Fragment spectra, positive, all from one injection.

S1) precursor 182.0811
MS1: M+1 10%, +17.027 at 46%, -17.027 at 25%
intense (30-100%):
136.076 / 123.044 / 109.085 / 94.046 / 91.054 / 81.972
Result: Fragment formulas: 136.076 C8H10NO+, 123.044 C7H7O2+. Likely formula C9H11NO3 ([M+H]+, ion C9H12NO3+). Eluted at 0.6 min. CE 50.
Candidates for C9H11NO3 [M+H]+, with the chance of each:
  Tyrosine, NC(Cc1ccc(O)cc1)C(=O)O 0.34
  3-Hydroxyphenylalanine, NC(Cc1cccc(O)c1)C(=O)O 0.05
  other 0.61

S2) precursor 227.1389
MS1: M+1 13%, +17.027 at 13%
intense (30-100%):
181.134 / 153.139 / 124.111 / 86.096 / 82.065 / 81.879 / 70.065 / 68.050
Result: Peaks explained: 70.065 C4H8N+, 68.050 C4H6N+. Likely formula C11H18N2O3 ([M+H]+, ion C11H19N2O3+). Likely class: Carboxylic acids and derivatives. Eluted at 0.6 min. CE 50.
Candidates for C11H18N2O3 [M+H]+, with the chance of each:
  cyclo(L-Leu-L-4-Hyp), CC(C)CC1NC(=O)C2CC(O)CN2C1=O 0.12
  CC(C)CC1NC(=O)C2C(O)CCN2C1=O 0.10
  CCC(C)C1NC(=O)C2C(O)CCN2C1=O 0.07
  CCC(C)C1NC(=O)C2CCC(O)N2C1=O 0.04
  Staphyloamide A, CCC(C)C1NC(=O)C2(O)CCCN2C1=O 0.04
  other 0.63

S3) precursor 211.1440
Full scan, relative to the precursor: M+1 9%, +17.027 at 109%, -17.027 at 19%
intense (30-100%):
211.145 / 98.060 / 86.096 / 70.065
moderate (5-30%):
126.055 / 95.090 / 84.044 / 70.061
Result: Fragment formulas: 126.055 C6H8NO2+, 98.060 C5H8NO+, 86.096 C5H12N+, 84.044 C4H6NO+, 70.065 C4H8N+. The ion is C11H19N2O2+. Likely class: Carboxylic acids and derivatives. Eluted at 0.6 min. CE 50.

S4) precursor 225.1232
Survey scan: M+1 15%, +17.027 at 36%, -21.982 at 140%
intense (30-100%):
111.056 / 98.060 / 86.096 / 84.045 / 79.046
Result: The ion is C11H17N2O3+. Eluted at 0.6 min. CE 50.

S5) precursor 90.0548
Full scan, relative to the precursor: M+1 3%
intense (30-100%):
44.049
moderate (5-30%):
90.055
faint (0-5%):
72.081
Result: The ion is C3H8NO2+. Eluted at 0.6 min. CE 50.
Candidates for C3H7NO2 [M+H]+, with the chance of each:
  Alanine, CC(N)C(=O)O 0.30
  other 0.70

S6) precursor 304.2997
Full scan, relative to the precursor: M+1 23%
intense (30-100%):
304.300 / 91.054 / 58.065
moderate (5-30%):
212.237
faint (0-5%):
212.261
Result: Benzododecinium, CCCCCCCCCCCC[N+](C)(C)Cc1ccccc1 or a close isomer (C21H38N, [M]+). Likely class: Benzene and substituted derivatives. Eluted at 0.6 min. CE 50.
Candidates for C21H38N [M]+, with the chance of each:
  Benzododecinium, CCCCCCCCCCCC[N+](C)(C)Cc1ccccc1 0.97
  other 0.03

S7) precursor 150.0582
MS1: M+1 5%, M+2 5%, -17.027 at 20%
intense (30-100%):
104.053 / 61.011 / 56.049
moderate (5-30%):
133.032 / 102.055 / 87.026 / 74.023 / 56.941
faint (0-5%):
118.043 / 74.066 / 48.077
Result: [M+H]+ of Methionine (C5H11NO2S); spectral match. CSCCC(N)C(=O)O. Eluted at 0.6 min. CE 50.

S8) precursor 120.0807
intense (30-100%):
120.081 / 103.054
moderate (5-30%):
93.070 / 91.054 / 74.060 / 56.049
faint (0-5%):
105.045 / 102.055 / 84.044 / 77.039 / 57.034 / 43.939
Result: The ion is C8H10N+. Possibly formed in the source. Eluted at 0.6 min. CE 50.

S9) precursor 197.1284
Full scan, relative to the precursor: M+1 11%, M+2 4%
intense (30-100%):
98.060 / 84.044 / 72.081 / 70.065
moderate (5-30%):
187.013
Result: The ion is C10H17N2O2+. Eluted at 0.6 min. CE 50.

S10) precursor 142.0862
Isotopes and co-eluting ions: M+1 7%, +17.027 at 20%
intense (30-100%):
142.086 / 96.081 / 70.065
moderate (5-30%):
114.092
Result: Fragment formulas: 96.081 C6H10N+, 70.065 C4H8N+. The ion is C7H12NO2+. Eluted at 0.6 min. CE 50.
Candidates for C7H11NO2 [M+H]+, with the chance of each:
  CC1OC(=O)C2CCCN12 0.14
  other 0.86

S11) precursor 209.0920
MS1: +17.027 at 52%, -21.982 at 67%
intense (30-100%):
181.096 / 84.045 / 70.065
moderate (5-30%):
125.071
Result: The ion is C10H13N2O3+. Likely class: Carboxylic acids and derivatives. Eluted at 0.6 min. CE 50.
Candidates, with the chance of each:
  1,7-diazatricyclo[7.3.0.03,7]dodecane-2,6,8-trione, O=C1C2CCC(=O)N2C(=O)C2CCCN12 as [M+H]+ 0.21
  Cyclo(Pro-Glu), O=C(O)CCC1NC(=O)C2CCCN2C1=O as [M+H-H2O]+ 0.10
  PyroGlu-Pro, O=C1CCC(C(=O)N2CCCC2C(=O)O)N1 as [M+H-H2O]+ 0.06
  other 0.63

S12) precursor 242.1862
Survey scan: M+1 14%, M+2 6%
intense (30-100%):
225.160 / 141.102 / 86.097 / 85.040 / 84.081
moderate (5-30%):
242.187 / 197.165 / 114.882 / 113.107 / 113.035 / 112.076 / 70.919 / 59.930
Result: Main product ions: 225.160 C12H21N2O2+, 86.097 C5H12N+, 84.081 C5H10N+. Likely formula C12H23N3O2 ([M+H]+, ion C12H24N3O2+). Eluted at 0.6 min. CE 50.
Candidates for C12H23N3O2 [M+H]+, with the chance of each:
  3-(4-aminobutyl)-6-(2-methylpropyl)piperazine-2,5-dione, CC(C)CC1NC(=O)C(CCCCN)NC1=O 0.22
  3-(4-aminobutyl)-6-[(2S)-butan-2-yl]piperazine-2,5-dione, CCC(C)C1NC(=O)C(CCCCN)NC1=O (in silico) 0.10
  other 0.68

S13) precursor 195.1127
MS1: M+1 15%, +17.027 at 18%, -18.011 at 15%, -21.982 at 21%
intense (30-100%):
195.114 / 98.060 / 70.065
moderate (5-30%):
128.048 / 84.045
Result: Assigned ions: 98.060 C5H8NO+, 84.045 C4H6NO+, 70.065 C4H8N+. The ion is C10H15N2O2+. Eluted at 0.6 min. CE 50.

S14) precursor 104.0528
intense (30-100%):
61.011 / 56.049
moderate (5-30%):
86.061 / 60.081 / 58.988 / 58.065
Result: The ion is C4H10NS+. Possibly formed in the source. Eluted at 0.6 min. CE 50.

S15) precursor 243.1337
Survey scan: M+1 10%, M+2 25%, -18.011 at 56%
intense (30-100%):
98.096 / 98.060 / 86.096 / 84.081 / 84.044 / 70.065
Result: Peaks explained: 98.096 C6H12N+, 98.060 C5H8NO+, 84.081 C5H10N+, 70.065 C4H8N+. The ion is C11H19N2O4+. Eluted at 0.6 min. CE 50.

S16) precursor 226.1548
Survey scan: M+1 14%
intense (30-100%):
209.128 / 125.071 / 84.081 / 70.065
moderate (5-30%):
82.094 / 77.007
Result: Likely formula C11H19N3O2 ([M+H]+, ion C11H20N3O2+). Likely class: Carboxylic acids and derivatives. Eluted at 0.6 min. CE 50.
Candidates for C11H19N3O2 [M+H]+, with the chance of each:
  NCCCCC1NC(=O)C2CCCN2C1=O 0.30
  other 0.70

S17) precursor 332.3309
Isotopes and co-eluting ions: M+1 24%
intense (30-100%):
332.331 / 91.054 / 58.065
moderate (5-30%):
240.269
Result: Benzyl-dimethyl-tetradecylammonium, CCCCCCCCCCCCCC[N+](C)(C)Cc1ccccc1 or a close isomer (C23H42N, [M]+). Likely class: Benzene and substituted derivatives. Eluted at 0.6 min. CE 50.
Candidates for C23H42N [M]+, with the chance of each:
  Benzyl-dimethyl-tetradecylammonium, CCCCCCCCCCCCCC[N+](C)(C)Cc1ccccc1 0.97
  other 0.03

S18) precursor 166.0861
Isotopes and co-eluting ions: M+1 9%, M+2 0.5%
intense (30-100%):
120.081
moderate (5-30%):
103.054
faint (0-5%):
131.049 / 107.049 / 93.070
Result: Neutral losses: CH2O2 (formic acid (or H2O + CO)) to 120.081. Marker ions: 120.081 phenylalanine immonium. [M+H]+ of Phenylalanine (C9H11NO2); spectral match. NC(Cc1ccccc1)C(=O)O. Eluted at 0.6 min. CE 50.

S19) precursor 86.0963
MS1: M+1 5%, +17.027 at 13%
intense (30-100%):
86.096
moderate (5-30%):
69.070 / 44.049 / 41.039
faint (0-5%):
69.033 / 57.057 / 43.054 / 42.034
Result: Peaks explained: 69.070 C5H9+, 44.049 C2H6N+, 43.054 C3H7+, 41.039 C3H5+. The ion is C5H12N+. Possibly formed in the source. Eluted at 0.6 min. CE 50.

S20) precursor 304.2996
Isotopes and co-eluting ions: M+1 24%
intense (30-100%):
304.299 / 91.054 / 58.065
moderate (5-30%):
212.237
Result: The ion is C21H38N+. Likely class: Benzene and substituted derivatives. Eluted at 0.7 min. CE 50.

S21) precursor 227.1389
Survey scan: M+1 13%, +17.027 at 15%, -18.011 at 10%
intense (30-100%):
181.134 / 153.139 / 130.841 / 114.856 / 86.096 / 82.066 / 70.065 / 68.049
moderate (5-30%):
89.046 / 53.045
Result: Fragments: 181.134 C10H17N2O+, 153.139 C9H17N2+, 86.096 C5H12N+, 82.066 C5H8N+, 70.065 C4H8N+, 68.049 C4H6N+. Likely formula C11H18N2O3 ([M+H]+, ion C11H19N2O3+). Likely class: Carboxylic acids and derivatives. Eluted at 0.7 min. CE 50.

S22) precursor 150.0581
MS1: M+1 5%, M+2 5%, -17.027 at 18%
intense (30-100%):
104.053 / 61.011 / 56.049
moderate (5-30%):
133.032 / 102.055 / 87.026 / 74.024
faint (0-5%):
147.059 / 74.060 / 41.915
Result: Putatively Methionine (C5H11NO2S, [M+H]+): CSCCC(N)C(=O)O. Eluted at 0.7 min. CE 50.

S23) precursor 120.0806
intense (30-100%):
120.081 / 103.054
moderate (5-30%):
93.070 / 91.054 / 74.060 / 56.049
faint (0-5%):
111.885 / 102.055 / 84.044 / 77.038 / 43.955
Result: Main product ions: 103.054 C8H7+, 56.049 C3H6N+. The ion is C8H10N+. Possibly formed in the source. Eluted at 0.7 min. CE 50.

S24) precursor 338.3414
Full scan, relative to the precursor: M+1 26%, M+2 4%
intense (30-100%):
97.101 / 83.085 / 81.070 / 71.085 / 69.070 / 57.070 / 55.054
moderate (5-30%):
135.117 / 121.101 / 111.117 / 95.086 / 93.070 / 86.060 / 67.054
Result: Lipid FA 22:1 amide (C22H43NO, [M+H]+), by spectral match. Belongs to fatty acid amide. Eluted at 0.7 min. CE 50.

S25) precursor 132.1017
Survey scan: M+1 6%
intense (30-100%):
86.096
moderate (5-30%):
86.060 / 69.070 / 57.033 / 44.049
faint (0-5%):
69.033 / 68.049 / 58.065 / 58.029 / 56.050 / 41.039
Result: Losses: CH2O2 (formic acid (or H2O + CO)) to 86.096, C4H8O2 (C4H8O2) to 44.049. Diagnostic: 86.096 leucine/isoleucine immonium. C6H13NO2, [M+H]+: Leucine or an isomer (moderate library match). CC(C)CC(N)C(=O)O The isomer Norleucine (CCCCC(N)C(=O)O) fits about as well. (Organic acids and derivatives > Carboxylic acids and derivatives). Eluted at 0.7 min. CE 50.

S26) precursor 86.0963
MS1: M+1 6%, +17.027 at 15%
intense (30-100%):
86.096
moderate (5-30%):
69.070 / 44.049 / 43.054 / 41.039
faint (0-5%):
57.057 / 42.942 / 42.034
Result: Main product ions: 69.070 C5H9+, 44.049 C2H6N+. The ion is C5H12N+. Possibly formed in the source. Eluted at 0.7 min. CE 50.

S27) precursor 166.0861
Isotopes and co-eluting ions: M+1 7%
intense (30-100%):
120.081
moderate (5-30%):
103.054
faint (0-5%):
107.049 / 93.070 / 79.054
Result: Fragments: 120.081 C8H10N+, 103.054 C8H7+. Neutral formula C9H11NO2 ([M+H]+); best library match Phenylalanine, SMILES NC(Cc1ccccc1)C(=O)O. Class: Carboxylic acids and derivatives. Eluted at 0.7 min. CE 50.

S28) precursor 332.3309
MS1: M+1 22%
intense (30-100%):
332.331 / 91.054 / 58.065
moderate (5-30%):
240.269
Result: Benzyl-dimethyl-tetradecylammonium, CCCCCCCCCCCCCC[N+](C)(C)Cc1ccccc1 or a close isomer (C23H42N, [M]+). Likely class: Benzene and substituted derivatives. Eluted at 0.7 min. CE 50.
Candidates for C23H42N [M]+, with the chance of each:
  Benzyl-dimethyl-tetradecylammonium, CCCCCCCCCCCCCC[N+](C)(C)Cc1ccccc1 0.97
  other 0.03

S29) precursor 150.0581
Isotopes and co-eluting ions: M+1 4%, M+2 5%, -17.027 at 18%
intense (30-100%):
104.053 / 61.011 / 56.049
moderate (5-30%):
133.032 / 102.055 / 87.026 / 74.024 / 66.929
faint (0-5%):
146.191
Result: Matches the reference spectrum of Methionine. Formula C5H11NO2S, ion [M+H]+, structure CSCCC(N)C(=O)O. Eluted at 0.8 min. CE 50.

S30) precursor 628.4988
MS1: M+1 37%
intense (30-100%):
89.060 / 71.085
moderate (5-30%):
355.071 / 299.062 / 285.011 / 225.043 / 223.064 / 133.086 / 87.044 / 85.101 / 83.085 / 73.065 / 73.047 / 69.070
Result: Likely formula C32H66O10 ([M+NH4]+, ion C32H70NO10+). Eluted at 0.8 min. CE 50.
Candidates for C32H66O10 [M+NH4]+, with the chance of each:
  CCCCCCCCCCCCCCOCCOCCOCCOCCOCCOCCOCCOCCOCCO 0.35
  other 0.65

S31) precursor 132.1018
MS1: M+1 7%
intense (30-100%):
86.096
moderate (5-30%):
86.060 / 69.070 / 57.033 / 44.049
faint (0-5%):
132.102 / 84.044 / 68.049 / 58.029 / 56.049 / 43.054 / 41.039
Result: Assigned ions: 86.096 C5H12N+, 69.070 C5H9+, 44.049 C2H6N+. [M+H]+ of C6H13NO2. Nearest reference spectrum Leucine, CC(C)CC(N)C(=O)O; the fit is partial, so an isomer is as likely. Alternative with the same formula: Norleucine (CCCCC(N)C(=O)O). Compound class: Carboxylic acids and derivatives. Eluted at 0.8 min. CE 50.

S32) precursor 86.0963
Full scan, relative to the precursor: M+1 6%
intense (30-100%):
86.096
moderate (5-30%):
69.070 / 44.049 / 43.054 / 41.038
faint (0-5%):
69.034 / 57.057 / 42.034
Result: The ion is C5H12N+. Possibly formed in the source. Eluted at 0.8 min. CE 50.

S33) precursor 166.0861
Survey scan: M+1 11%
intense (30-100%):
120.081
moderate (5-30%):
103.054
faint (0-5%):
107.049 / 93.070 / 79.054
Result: [M+H]+, C9H11NO2, NC(Cc1ccccc1)C(=O)O, Phenylalanine [level 2]. Eluted at 0.8 min. CE 50.

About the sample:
Source: Escherichia coli
Mass spectrometer: Thermo Orbitrap Exploris 240
Material: culture supernatant
Time: 2 h
Dose: 4x MIC
Strain: clinical isolate
Project: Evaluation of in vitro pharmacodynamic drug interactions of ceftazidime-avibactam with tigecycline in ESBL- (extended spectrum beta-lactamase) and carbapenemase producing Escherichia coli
